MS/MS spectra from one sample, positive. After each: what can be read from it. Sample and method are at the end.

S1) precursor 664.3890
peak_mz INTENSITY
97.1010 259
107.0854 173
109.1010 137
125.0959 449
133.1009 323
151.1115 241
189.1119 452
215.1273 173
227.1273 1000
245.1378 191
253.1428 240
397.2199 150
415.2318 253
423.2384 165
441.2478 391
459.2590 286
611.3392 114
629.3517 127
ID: Ion C32H58NO13+, likely [M+NH4]+ of C32H54O13; structure open. Eluted at 5.6 min.
Peak formulas, by exact mass: 629.3517 C32H53O12+ (loss of H2O + NH3) | 459.2590 C23H39O9+ | 441.2478 C23H37O8+ | 415.2318 C21H35O8+ | 253.1428 C14H21O4+ | 245.1378 C12H21O5+ | 227.1273 C12H19O4+ | 215.1273 C11H19O4+ | 189.1119 C9H17O4+ | 151.1115 C10H15O+ | 133.1009 C10H13+ | 125.0959 C8H13O+ | 109.1010 C8H13+ | 107.0854 C8H11+ | 97.1010 C7H13+

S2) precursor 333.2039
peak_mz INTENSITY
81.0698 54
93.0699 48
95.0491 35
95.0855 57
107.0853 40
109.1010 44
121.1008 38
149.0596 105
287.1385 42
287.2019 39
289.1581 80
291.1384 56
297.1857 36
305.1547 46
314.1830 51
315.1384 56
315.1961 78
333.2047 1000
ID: The ion is C18H30NaO4+. This ion alone may not settle the call. Eluted at 5.7 min.
Peak formulas, by exact mass: 333.2047 precursor | 149.0596 C9H9O2+ (loss of C9H21NaO2) | 121.1008 C9H13+ | 109.1010 C8H13+ | 107.0853 C8H11+ | 95.0855 C7H11+ | 95.0491 C6H7O+ | 93.0699 C7H9+ | 81.0698 C6H9+

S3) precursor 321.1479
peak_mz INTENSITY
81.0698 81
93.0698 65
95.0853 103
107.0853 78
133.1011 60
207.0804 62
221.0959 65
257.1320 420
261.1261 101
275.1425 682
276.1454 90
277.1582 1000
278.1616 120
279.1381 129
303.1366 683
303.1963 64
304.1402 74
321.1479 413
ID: The ion is C21H21O3+. Eluted at 5.7 min.
Peak formulas, by exact mass: 321.1479 precursor | 303.1366 C21H19O2+ (loss of H2O) | 279.1381 C19H19O2+ (loss of C2H2O) | 277.1582 C20H21O+ (loss of CO2) | 275.1425 C20H19O+ (loss of CH2O2) | 261.1261 C19H17O+ (loss of C2H4O2) | 257.1320 C20H17+ (loss of CH2O2 + H2O) | 221.0959 C16H13O+ (loss of C5H8O2) | 207.0804 C15H11O+ (loss of C6H10O2) | 133.1011 C10H13+ (loss of C11H8O3) | 107.0853 C8H11+ | 95.0853 C7H11+ | 93.0698 C7H9+ | 81.0698 C6H9+

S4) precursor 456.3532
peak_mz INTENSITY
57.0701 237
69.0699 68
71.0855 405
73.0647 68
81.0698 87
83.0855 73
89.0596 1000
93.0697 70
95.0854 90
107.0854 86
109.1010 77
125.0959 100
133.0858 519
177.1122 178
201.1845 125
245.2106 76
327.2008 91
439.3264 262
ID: Ion C22H50NO8+, likely [M+NH4]+ of C22H46O8; structure open. Class: Organooxygen compounds. Eluted at 5.7 min.
Ranked candidates for C22H46O8 [M+NH4]+: CCCCCCCCOCCOCCOCCOCCOCCOCCOCCO (50%) | CCCCC(CC)COCCOCCOCCOCCOCCOCCOCCO (7%) | something else (43%)
Peak formulas, by exact mass: 439.3264 C22H47O8+ (loss of NH3) | 327.2008 C14H31O8+ (loss of C8H19N) | 245.2106 C14H29O3+ | 201.1845 C12H25O2+ | 177.1122 C8H17O4+ | 133.0858 C6H13O3+ | 125.0959 C8H13O+ | 109.1010 C8H13+ | 107.0854 C8H11+ | 95.0854 C7H11+ | 93.0697 C7H9+ | 89.0596 C4H9O2+ | 83.0855 C6H11+ | 81.0698 C6H9+ | 73.0647 C4H9O+ | 71.0855 C5H11+ | 69.0699 C5H9+ | 57.0701 C4H9+

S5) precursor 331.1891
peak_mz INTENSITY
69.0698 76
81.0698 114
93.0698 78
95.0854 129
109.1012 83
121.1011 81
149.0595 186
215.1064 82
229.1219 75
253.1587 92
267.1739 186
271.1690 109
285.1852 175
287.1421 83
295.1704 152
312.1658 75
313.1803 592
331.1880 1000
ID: The ion is C20H27O4+. Eluted at 5.7 min.
Peak formulas, by exact mass: 331.1880 precursor | 313.1803 C20H25O3+ (loss of H2O) | 285.1852 C19H25O2+ (loss of CH2O2) | 271.1690 C18H23O2+ (loss of C2H4O2) | 267.1739 C19H23O+ (loss of CH2O2 + H2O) | 253.1587 C18H21O+ (loss of C2H6O3) | 229.1219 C15H17O2+ (loss of C5H10O2) | 215.1064 C14H15O2+ (loss of C6H12O2) | 149.0595 C9H9O2+ (loss of C11H18O2) | 121.1011 C9H13+ | 109.1012 C8H13+ | 95.0854 C7H11+ | 93.0698 C7H9+ | 81.0698 C6H9+ | 69.0698 C5H9+

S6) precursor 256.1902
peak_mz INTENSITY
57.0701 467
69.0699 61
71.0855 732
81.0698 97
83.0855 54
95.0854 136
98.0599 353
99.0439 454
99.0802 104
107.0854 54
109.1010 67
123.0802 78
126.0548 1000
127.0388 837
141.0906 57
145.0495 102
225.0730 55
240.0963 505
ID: Ion C14H26NO3+, likely [M+H]+ of C14H25NO3; structure open. Eluted at 5.8 min.
Peak formulas, by exact mass: 141.0906 C8H13O2+ (loss of C6H13NO) | 127.0388 C6H7O3+ (loss of C8H19N) | 126.0548 C6H8NO2+ (loss of C8H18O) | 123.0802 C8H11O+ (loss of C6H15NO2) | 109.1010 C8H13+ (loss of C6H13NO3) | 107.0854 C8H11+ (loss of C6H15NO3) | 99.0802 C6H11O+ (loss of C8H15NO2) | 99.0439 C5H7O2+ (loss of C9H19NO) | 98.0599 C5H8NO+ (loss of C9H18O2) | 95.0854 C7H11+ (loss of C7H15NO3) | 83.0855 C6H11+ (loss of C8H15NO3) | 81.0698 C6H9+ (loss of C8H17NO3) | 71.0855 C5H11+ (loss of C9H15NO3) | 69.0699 C5H9+ (loss of C9H17NO3) | 57.0701 C4H9+ (loss of C10H17NO3)

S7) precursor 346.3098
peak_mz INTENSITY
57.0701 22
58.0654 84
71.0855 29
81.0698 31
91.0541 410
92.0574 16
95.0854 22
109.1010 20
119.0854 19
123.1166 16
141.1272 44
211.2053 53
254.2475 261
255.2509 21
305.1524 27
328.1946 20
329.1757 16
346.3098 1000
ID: Ion C23H40NO+, likely [M]+ of C23H40NO; structure open. Class: Benzene and substituted derivatives. Eluted at 5.8 min.
Ranked candidates for C23H40NO [M]+: CC(=O)CCCCCCCCCCCC[N+](C)(C)Cc1ccccc1 (11%) | something else (89%)
Peak formulas, by exact mass: 346.3098 precursor | 254.2475 C16H32NO+ (loss of C7H8) | 211.2053 C14H27O+ (loss of C9H13N) | 141.1272 C9H17O+ | 119.0854 C9H11+ | 109.1010 C8H13+ | 95.0854 C7H11+ | 91.0541 C7H7+ | 81.0698 C6H9+ | 71.0855 C5H11+ | 58.0654 C3H8N+ | 57.0701 C4H9+

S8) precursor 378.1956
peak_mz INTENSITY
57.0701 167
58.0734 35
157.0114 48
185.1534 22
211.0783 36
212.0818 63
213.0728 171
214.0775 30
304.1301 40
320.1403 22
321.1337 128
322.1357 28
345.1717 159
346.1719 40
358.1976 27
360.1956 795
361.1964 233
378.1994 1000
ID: Unknown. Eluted at 5.8 min.

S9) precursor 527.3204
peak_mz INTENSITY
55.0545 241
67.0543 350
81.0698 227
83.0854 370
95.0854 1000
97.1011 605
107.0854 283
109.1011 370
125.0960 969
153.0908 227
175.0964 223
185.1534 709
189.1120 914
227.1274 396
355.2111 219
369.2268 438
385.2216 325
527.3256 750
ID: Unassigned. Eluted at 5.8 min.

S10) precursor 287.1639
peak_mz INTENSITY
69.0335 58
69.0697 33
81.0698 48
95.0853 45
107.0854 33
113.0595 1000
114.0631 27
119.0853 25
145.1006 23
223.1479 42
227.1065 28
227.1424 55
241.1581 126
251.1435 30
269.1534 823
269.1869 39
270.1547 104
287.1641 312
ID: The ion is C18H23O3+. Eluted at 5.9 min.
Peak formulas, by exact mass: 287.1641 precursor | 269.1534 C18H21O2+ (loss of H2O) | 241.1581 C17H21O+ (loss of CH2O2) | 227.1424 C16H19O+ (loss of C2H4O2) | 223.1479 C17H19+ (loss of CH2O2 + H2O) | 113.0595 C6H9O2+ (loss of C12H14O) | 95.0853 C7H11+ (loss of C11H12O3) | 81.0698 C6H9+ | 69.0335 C4H5O+

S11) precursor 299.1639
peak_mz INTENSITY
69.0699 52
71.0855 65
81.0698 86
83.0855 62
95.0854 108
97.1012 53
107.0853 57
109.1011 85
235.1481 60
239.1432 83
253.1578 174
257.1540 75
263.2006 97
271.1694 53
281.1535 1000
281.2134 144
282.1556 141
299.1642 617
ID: The ion is C19H23O3+. Eluted at 5.9 min.
Peak formulas, by exact mass: 299.1642 precursor | 281.1535 C19H21O2+ (loss of H2O) | 271.1694 C18H23O2+ (loss of CO) | 257.1540 C17H21O2+ (loss of C2H2O) | 253.1578 C18H21O+ (loss of CH2O2) | 239.1432 C17H19O+ (loss of C2H4O2) | 235.1481 C18H19+ (loss of CH2O2 + H2O) | 109.1011 C8H13+ (loss of C11H10O3) | 107.0853 C8H11+ (loss of C11H12O3) | 97.1012 C7H13+ | 95.0854 C7H11+ | 83.0855 C6H11+ | 81.0698 C6H9+ | 71.0855 C5H11+ | 69.0699 C5H9+

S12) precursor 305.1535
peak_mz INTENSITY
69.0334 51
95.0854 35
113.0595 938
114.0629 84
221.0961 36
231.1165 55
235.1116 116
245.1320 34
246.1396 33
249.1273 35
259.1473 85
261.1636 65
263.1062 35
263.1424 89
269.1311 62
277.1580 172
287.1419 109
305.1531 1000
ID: Best ion formula, uncertain: C21H21O2+. Eluted at 5.9 min.
Peak formulas, by exact mass: 305.1531 precursor | 287.1419 C21H19O+ (loss of H2O) | 277.1580 C20H21O+ (loss of CO) | 263.1424 C19H19O+ (loss of C2H2O) | 261.1636 C20H21+ (loss of CO2) | 259.1473 C20H19+ (loss of CH2O2) | 235.1116 C17H15O+ (loss of C4H6O) | 231.1165 C18H15+ (loss of C3H6O2) | 113.0595 C6H9O2+ (loss of C15H12) | 69.0334 C4H5O+

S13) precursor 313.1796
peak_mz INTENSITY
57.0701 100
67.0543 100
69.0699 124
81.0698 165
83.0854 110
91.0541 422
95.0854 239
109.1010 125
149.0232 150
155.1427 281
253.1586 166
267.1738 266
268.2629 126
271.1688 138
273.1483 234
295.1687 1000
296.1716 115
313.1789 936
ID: The ion is C20H25O3+. Eluted at 5.9 min.
Peak formulas, by exact mass: 313.1789 precursor | 295.1687 C20H23O2+ (loss of H2O) | 273.1483 C17H21O3+ (loss of C3H4) | 271.1688 C18H23O2+ (loss of C2H2O) | 267.1738 C19H23O+ (loss of CH2O2) | 253.1586 C18H21O+ (loss of C2H4O2) | 155.1427 C10H19O+ (loss of C10H6O2) | 149.0232 C8H5O3+ (loss of C12H20) | 109.1010 C8H13+ | 95.0854 C7H11+ | 91.0541 C7H7+ | 83.0854 C6H11+ | 81.0698 C6H9+ | 69.0699 C5H9+ | 67.0543 C5H7+ | 57.0701 C4H9+

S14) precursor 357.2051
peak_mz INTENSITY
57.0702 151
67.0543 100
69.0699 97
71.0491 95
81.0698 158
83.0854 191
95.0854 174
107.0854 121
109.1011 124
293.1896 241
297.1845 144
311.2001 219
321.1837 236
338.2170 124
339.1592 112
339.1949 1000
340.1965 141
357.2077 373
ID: The ion is C22H29O4+. Eluted at 5.9 min.
Peak formulas, by exact mass: 357.2077 precursor | 339.1949 C22H27O3+ (loss of H2O) | 321.1837 C22H25O2+ (loss of 2 H2O) | 311.2001 C21H27O2+ (loss of CH2O2) | 297.1845 C20H25O2+ (loss of C2H4O2) | 293.1896 C21H25O+ (loss of CH2O2 + H2O) | 109.1011 C8H13+ | 107.0854 C8H11+ | 95.0854 C7H11+ | 83.0854 C6H11+ | 81.0698 C6H9+ | 71.0491 C4H7O+ | 69.0699 C5H9+ | 67.0543 C5H7+ | 57.0702 C4H9+

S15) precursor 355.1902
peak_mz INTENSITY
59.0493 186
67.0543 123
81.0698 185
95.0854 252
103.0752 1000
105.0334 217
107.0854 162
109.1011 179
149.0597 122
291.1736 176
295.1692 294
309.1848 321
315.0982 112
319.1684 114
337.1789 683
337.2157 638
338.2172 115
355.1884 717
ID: The ion is C22H27O4+. Eluted at 6.0 min.
Ranked candidates for C22H26O4 [M+H]+: Seratrodast, CC1=C(C)C(=O)C(C(CCCCCC(=O)O)c2ccccc2)=C(C)C1=O (14%) | something else (86%)
Peak formulas, by exact mass: 355.1884 precursor | 337.1789 C22H25O3+ (loss of H2O) | 319.1684 C22H23O2+ (loss of 2 H2O) | 309.1848 C21H25O2+ (loss of CH2O2) | 295.1692 C20H23O2+ (loss of C2H4O2) | 291.1736 C21H23O+ (loss of CH2O2 + H2O) | 149.0597 C9H9O2+ | 109.1011 C8H13+ | 107.0854 C8H11+ | 105.0334 C7H5O+ | 103.0752 C5H11O2+ | 95.0854 C7H11+ | 81.0698 C6H9+ | 67.0543 C5H7+ | 59.0493 C3H7O+

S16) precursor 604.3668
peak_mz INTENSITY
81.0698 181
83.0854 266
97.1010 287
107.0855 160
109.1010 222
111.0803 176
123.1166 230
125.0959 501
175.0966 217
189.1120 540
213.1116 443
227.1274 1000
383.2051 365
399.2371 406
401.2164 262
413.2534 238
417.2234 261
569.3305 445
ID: Ion C30H54NO11+, likely [M+NH4]+ of C30H50O11; structure open. Class: Glycerolipids. Eluted at 6.0 min.
Peak formulas, by exact mass: 569.3305 C30H49O10+ (loss of H2O + NH3) | 413.2534 C22H37O7+ (loss of C8H17NO4) | 401.2164 C20H33O8+ | 399.2371 C21H35O7+ | 383.2051 C20H31O7+ | 227.1274 C12H19O4+ | 213.1116 C11H17O4+ | 189.1120 C9H17O4+ | 175.0966 C8H15O4+ | 125.0959 C8H13O+ | 123.1166 C9H15+ | 111.0803 C7H11O+ | 109.1010 C8H13+ | 107.0855 C8H11+ | 97.1010 C7H13+ | 83.0854 C6H11+ | 81.0698 C6H9+

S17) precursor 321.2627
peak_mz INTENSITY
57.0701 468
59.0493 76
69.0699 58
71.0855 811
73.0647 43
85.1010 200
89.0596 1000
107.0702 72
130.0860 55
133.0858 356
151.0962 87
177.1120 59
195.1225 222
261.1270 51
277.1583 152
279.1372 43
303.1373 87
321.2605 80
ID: Ion C17H37O5+, likely [M+H]+ of C17H36O5; structure open. Class: Organooxygen compounds. Eluted at 6.1 min.
Ranked candidates for C17H36O5 [M+H]+: 2-[2-[2-(2-nonoxyethoxy)ethoxy]ethoxy]ethanol, CCCCCCCCCOCCOCCOCCOCCO (30%) | 2-[2-[2-[2-(7-methyloctoxy)ethoxy]ethoxy]ethoxy]ethanol, CC(C)CCCCCCOCCOCCOCCOCCO (4%) | something else (66%)
Peak formulas, by exact mass: 321.2605 precursor | 195.1225 C8H19O5+ (loss of C9H18) | 151.0962 C6H15O4+ (loss of C11H22O) | 107.0702 C4H11O3+ | 85.1010 C6H13+ | 73.0647 C4H9O+ | 71.0855 C5H11+ | 69.0699 C5H9+ | 59.0493 C3H7O+ | 57.0701 C4H9+

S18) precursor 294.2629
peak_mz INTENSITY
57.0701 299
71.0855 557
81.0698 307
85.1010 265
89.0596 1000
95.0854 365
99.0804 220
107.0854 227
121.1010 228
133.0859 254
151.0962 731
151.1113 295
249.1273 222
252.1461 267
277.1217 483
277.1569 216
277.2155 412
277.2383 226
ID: Ion C15H36NO4+, likely [M+NH4]+ of C15H32O4; structure open. Class: Organooxygen compounds. Eluted at 6.1 min.
Ranked candidates for C15H32O4 [M+NH4]+: 2-[2-(2-nonoxyethoxy)ethoxy]ethanol, CCCCCCCCCOCCOCCOCCO (44%) | 2-[2-[2-(6-methyloctoxy)ethoxy]ethoxy]ethanol, CCC(C)CCCCCOCCOCCOCCO (3%) | something else (53%)
Peak formulas, by exact mass: 151.1113 C10H15O+ (loss of C5H21NO3) | 151.0962 C6H15O4+ (loss of C9H21N) | 121.1010 C9H13+ (loss of C6H23NO4) | 107.0854 C8H11+ (loss of C7H25NO4) | 99.0804 C6H11O+ (loss of C9H25NO3) | 95.0854 C7H11+ (loss of C8H25NO4) | 85.1010 C6H13+ | 81.0698 C6H9+ | 71.0855 C5H11+ | 57.0701 C4H9+

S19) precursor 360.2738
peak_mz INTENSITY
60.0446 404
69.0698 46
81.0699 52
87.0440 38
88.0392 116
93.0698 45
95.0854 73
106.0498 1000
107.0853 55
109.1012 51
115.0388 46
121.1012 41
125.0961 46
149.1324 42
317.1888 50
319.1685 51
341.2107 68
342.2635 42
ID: Ion C19H38NO5+, likely [M+H]+ of C19H37NO5; structure open. Class: Carboxylic acids and derivatives. Eluted at 6.1 min.
Peak formulas, by exact mass: 342.2635 C19H36NO4+ (loss of H2O) | 149.1324 C11H17+ | 125.0961 C8H13O+ | 121.1012 C9H13+ | 115.0388 C5H7O3+ | 109.1012 C8H13+ | 107.0853 C8H11+ | 106.0498 C3H8NO3+ | 95.0854 C7H11+ | 93.0698 C7H9+ | 88.0392 C3H6NO2+ | 81.0699 C6H9+ | 69.0698 C5H9+ | 60.0446 C2H6NO+

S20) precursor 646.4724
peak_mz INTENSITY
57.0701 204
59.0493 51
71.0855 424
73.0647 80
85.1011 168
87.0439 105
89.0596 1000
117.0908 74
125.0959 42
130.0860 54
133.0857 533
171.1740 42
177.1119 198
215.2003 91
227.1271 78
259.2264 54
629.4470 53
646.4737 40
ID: The ion is C31H68NO12+. Class: Organooxygen compounds. Eluted at 6.1 min.
Peak formulas, by exact mass: 646.4737 precursor | 629.4470 C31H65O12+ (loss of NH3) | 259.2264 C15H31O3+ | 227.1271 C12H19O4+ | 215.2003 C13H27O2+ | 177.1119 C8H17O4+ | 171.1740 C11H23O+ | 133.0857 C6H13O3+ | 125.0959 C8H13O+ | 117.0908 C6H13O2+ | 89.0596 C4H9O2+ | 87.0439 C4H7O2+ | 85.1011 C6H13+ | 73.0647 C4H9O+ | 71.0855 C5H11+ | 59.0493 C3H7O+ | 57.0701 C4H9+

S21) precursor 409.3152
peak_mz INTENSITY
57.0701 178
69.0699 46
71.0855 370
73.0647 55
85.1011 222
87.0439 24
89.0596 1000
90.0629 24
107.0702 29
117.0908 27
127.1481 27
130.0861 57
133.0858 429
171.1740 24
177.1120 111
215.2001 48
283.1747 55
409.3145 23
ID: Ion C21H45O7+, likely [M+H]+ of C21H44O7; structure open. Class: Organooxygen compounds. Eluted at 6.1 min.
Ranked candidates for C21H44O7 [M+H]+: CCCCCCCCCOCCOCCOCCOCCOCCOCCO (30%) | CC(C)CCCCCCOCCOCCOCCOCCOCCOCCO (in silico) (4%) | something else (66%)
Peak formulas, by exact mass: 409.3145 precursor | 283.1747 C12H27O7+ (loss of C9H18) | 215.2001 C13H27O2+ (loss of C8H18O5) | 177.1120 C8H17O4+ | 133.0858 C6H13O3+ | 89.0596 C4H9O2+ | 85.1011 C6H13+ | 73.0647 C4H9O+ | 71.0855 C5H11+ | 69.0699 C5H9+ | 57.0701 C4H9+

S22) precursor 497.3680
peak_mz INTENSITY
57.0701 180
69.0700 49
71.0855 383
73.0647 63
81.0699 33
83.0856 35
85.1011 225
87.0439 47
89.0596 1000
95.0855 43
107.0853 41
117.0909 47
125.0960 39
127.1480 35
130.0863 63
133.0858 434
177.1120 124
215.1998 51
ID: The ion is C25H53O9+. Class: Organooxygen compounds. Eluted at 6.2 min.
Peak formulas, by exact mass: 215.1998 C13H27O2+ | 177.1120 C8H17O4+ | 133.0858 C6H13O3+ | 117.0909 C6H13O2+ | 107.0853 C8H11+ | 95.0855 C7H11+ | 89.0596 C4H9O2+ | 87.0439 C4H7O2+ | 85.1011 C6H13+ | 73.0647 C4H9O+ | 71.0855 C5H11+ | 69.0700 C5H9+ | 57.0701 C4H9+

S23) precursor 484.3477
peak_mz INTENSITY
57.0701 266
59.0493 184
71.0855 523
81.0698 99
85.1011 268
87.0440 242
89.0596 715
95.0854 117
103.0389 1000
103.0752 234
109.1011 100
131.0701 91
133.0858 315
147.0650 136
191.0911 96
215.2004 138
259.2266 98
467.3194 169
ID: Ion C23H50NO9+, likely [M+NH4]+ of C23H46O9; structure open. Eluted at 6.2 min.
Ranked candidates for C23H46O9 [M+NH4]+: CCCCCCCCCOCCOCCOCCOCCOCCOCCOCC(=O)O (in silico) (18%) | something else (82%)
Peak formulas, by exact mass: 467.3194 C23H47O9+ (loss of NH3) | 259.2266 C15H31O3+ | 215.2004 C13H27O2+ | 191.0911 C8H15O5+ | 147.0650 C6H11O4+ | 133.0858 C6H13O3+ | 131.0701 C6H11O3+ | 109.1011 C8H13+ | 103.0752 C5H11O2+ | 103.0389 C4H7O3+ | 95.0854 C7H11+ | 89.0596 C4H9O2+ | 87.0440 C4H7O2+ | 85.1011 C6H13+ | 81.0698 C6H9+ | 71.0855 C5H11+ | 59.0493 C3H7O+ | 57.0701 C4H9+

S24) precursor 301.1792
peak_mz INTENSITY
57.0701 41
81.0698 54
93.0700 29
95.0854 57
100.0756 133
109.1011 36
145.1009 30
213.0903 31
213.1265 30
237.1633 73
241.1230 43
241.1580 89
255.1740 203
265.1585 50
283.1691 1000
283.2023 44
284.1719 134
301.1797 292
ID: The ion is C19H25O3+. Eluted at 6.2 min.
Peak formulas, by exact mass: 301.1797 precursor | 283.1691 C19H23O2+ (loss of H2O) | 265.1585 C19H21O+ (loss of 2 H2O) | 255.1740 C18H23O+ (loss of CH2O2) | 241.1580 C17H21O+ (loss of C2H4O2) | 237.1633 C18H21+ (loss of CH2O2 + H2O) | 95.0854 C7H11+ | 81.0698 C6H9+ | 57.0701 C4H9+

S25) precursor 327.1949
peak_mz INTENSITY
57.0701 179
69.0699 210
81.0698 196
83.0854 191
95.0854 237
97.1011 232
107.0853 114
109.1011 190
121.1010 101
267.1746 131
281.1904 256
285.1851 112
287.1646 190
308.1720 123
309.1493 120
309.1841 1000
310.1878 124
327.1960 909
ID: The ion is C21H27O3+. Eluted at 6.2 min.
Peak formulas, by exact mass: 327.1960 precursor | 309.1841 C21H25O2+ (loss of H2O) | 287.1646 C18H23O3+ (loss of C3H4) | 285.1851 C19H25O2+ (loss of C2H2O) | 281.1904 C20H25O+ (loss of CH2O2) | 267.1746 C19H23O+ (loss of C2H4O2) | 121.1010 C9H13+ | 109.1011 C8H13+ | 107.0853 C8H11+ | 97.1011 C7H13+ | 95.0854 C7H11+ | 83.0854 C6H11+ | 81.0698 C6H9+ | 69.0699 C5H9+ | 57.0701 C4H9+

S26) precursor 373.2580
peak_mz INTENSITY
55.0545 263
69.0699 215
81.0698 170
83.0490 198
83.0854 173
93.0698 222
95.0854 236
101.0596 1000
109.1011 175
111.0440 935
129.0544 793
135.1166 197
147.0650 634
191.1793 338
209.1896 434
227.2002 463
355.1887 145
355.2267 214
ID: Ion C20H37O6+, likely [M+H]+ of C20H36O6; structure open. Eluted at 6.3 min.
Peak formulas, by exact mass: 227.2002 C14H27O2+ (loss of C6H10O4) | 209.1896 C14H25O+ (loss of C6H12O5) | 191.1793 C14H23+ (loss of C6H14O6) | 147.0650 C6H11O4+ | 135.1166 C10H15+ | 129.0544 C6H9O3+ | 111.0440 C6H7O2+ | 109.1011 C8H13+ | 101.0596 C5H9O2+ | 95.0854 C7H11+ | 93.0698 C7H9+ | 83.0854 C6H11+ | 83.0490 C5H7O+ | 81.0698 C6H9+ | 69.0699 C5H9+ | 55.0545 C4H7+

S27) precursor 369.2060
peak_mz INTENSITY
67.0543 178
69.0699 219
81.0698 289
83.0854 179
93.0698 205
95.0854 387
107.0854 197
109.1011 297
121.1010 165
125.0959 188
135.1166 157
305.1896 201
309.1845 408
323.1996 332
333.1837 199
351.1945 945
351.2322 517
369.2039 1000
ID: The ion is C23H29O4+. Eluted at 6.3 min.
Peak formulas, by exact mass: 369.2039 precursor | 351.1945 C23H27O3+ (loss of H2O) | 333.1837 C23H25O2+ (loss of 2 H2O) | 323.1996 C22H27O2+ (loss of CH2O2) | 309.1845 C21H25O2+ (loss of C2H4O2) | 305.1896 C22H25O+ (loss of CH2O2 + H2O) | 135.1166 C10H15+ | 125.0959 C8H13O+ | 121.1010 C9H13+ | 109.1011 C8H13+ | 107.0854 C8H11+ | 95.0854 C7H11+ | 93.0698 C7H9+ | 83.0854 C6H11+ | 81.0698 C6H9+ | 69.0699 C5H9+ | 67.0543 C5H7+

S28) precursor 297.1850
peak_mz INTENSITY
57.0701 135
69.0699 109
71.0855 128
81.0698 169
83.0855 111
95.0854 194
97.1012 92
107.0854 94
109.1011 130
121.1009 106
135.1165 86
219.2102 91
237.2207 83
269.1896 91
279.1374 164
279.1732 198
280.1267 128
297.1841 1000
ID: The ion is C20H25O2+. Eluted at 6.3 min.
Peak formulas, by exact mass: 297.1841 precursor | 279.1732 C20H23O+ (loss of H2O) | 269.1896 C19H25O+ (loss of CO) | 135.1165 C10H15+ (loss of C10H10O2) | 121.1009 C9H13+ (loss of C11H12O2) | 109.1011 C8H13+ (loss of C12H12O2) | 107.0854 C8H11+ (loss of C12H14O2) | 97.1012 C7H13+ | 95.0854 C7H11+ | 83.0855 C6H11+ | 81.0698 C6H9+ | 71.0855 C5H11+ | 69.0699 C5H9+ | 57.0701 C4H9+

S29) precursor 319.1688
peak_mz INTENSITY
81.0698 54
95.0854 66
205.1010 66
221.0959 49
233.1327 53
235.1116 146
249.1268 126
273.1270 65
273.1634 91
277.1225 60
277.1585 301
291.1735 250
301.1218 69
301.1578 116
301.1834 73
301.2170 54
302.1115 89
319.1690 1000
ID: Best ion formula, uncertain: C22H23O2+. Eluted at 6.3 min.
Peak formulas, by exact mass: 319.1690 precursor | 301.1578 C22H21O+ (loss of H2O) | 291.1735 C21H23O+ (loss of CO) | 277.1585 C20H21O+ (loss of C2H2O) | 277.1225 C19H17O2+ (loss of C3H6) | 273.1634 C21H21+ (loss of CH2O2) | 273.1270 C20H17O+ (loss of C2H6O) | 249.1268 C18H17O+ (loss of C4H6O) | 235.1116 C17H15O+ (loss of C5H8O) | 233.1327 C18H17+ (loss of C4H6O2) | 221.0959 C16H13O+ (loss of C6H10O) | 205.1010 C16H13+ (loss of C6H10O2) | 95.0854 C7H11+ | 81.0698 C6H9+

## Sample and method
Source given for the study: built environment
Mass spectrometer: Q Exactive
This injection: material: cloth surface swab; setting: teaching building; method: C18 positive ESI Q Exactive Plus; extract: 50% ethanol; surface location: elevatorFloor
Dataset: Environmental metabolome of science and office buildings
Keywords: built environment
Repository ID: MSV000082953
